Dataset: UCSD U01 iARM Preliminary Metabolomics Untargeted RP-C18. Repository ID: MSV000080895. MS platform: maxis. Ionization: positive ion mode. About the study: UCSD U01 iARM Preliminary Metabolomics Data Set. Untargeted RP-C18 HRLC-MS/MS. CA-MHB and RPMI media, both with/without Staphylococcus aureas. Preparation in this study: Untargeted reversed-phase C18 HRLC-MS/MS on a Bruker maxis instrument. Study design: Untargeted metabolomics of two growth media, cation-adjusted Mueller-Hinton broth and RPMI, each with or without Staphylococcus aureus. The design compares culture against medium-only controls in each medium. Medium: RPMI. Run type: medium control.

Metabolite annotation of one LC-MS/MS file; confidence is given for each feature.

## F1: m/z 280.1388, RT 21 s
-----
112.039,136 [C5H6NO2+]
112.076,121 [C6H10NO+]
114.092,370 [C6H12NO+]
133.032,119
150.058,171
198.112,362 [C10H16NO3+]
216.123,999 [C10H18NO4+]
217.125,149
244.117,329 [C11H18NO5+]
262.128,171 [C11H20NO6+]
-----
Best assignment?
Ion C11H22NO7+, likely [M+H]+ of C11H21NO7; structure open. Likely class: Carboxylic acids and derivatives. Estimated probability 0.96.
Candidates for C11H21NO7 [M+H]+, with the chance of each: CC(C)C(NCC(=O)C(O)C(O)C(O)CO)C(=O)O, p=22%; N-(1-Deoxy-1-fructosyl)valine, CC(C)C(NCC1(O)OC(CO)C(O)C1O)C(=O)O, p=20%; N-(1-deoxy-fructopyranos-1-yl)-valine betaine, CC(C)C(NCC1(O)OCC(O)C(O)C1O)C(=O)O, p=19%; CC(C)C(NC(C=O)C(O)C(O)C(O)CO)C(=O)O, p=8%; not listed, p=31%

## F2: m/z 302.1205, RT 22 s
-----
86.099,143
132.063,190
143.033,738
156.073,224
172.039,429
182.079,999 [C7H13NNaO3+]
202.070,133
222.107,203
258.131,142 [C10H21NNaO5+]
302.120,352 [C11H21NNaO7+ (precursor)]
-----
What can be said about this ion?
Ion C11H21NNaO7+, likely [M+Na]+ of C11H21NO7; structure open. Likely class: Carboxylic acids and derivatives. This ion alone may not settle the call. Estimated probability 0.92.

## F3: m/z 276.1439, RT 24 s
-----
87.033,138
98.098,220 [C6H12N+]
112.040,183 [C5H6NO2+]
143.057,227
161.068,234
194.119,128 [C11H16NO2+]
212.128,565 [C11H18NO3+]
213.130,144
230.137,999 [C11H20NO4+]
258.132,234 [C12H20NO5+]
-----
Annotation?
Ion formula C12H22NO6+; adduct and structure open. Likely class: Carboxylic acids and derivatives. Estimated probability 1.00.
Candidates for C12H23NO7 [M+H-H2O]+, with the chance of each: CC(C)CC(NCC(=O)C(O)C(O)C(O)CO)C(=O)O, p=17%; CC(C)CC(NC(C=O)C(O)C(O)C(O)CO)C(=O)O, p=16%; not listed, p=67%
